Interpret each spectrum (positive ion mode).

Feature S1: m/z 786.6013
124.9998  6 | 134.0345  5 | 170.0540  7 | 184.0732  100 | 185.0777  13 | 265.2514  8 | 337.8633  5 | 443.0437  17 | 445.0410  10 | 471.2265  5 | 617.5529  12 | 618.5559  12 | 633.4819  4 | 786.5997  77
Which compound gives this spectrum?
Composition C44H85NO8P+; not identified further. Likely class: Glycerophospholipids. (p = 0.94). Retention 506 s.

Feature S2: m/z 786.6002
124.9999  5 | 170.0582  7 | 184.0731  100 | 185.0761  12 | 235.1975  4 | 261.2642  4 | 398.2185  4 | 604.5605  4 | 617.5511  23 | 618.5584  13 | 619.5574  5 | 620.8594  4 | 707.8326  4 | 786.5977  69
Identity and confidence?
Composition C44H85NO8P+; not identified further. Likely class: Glycerophospholipids. (p = 0.97). Retention 568 s.

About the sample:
Organism: Cyanobacteria
Mass spectrometer: maXis
Preparation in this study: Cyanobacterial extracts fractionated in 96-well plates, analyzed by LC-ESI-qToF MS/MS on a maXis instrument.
Sample metadata: method: LC-ESI-qToF MS/MS, maXis
Title: Cyanobacteria
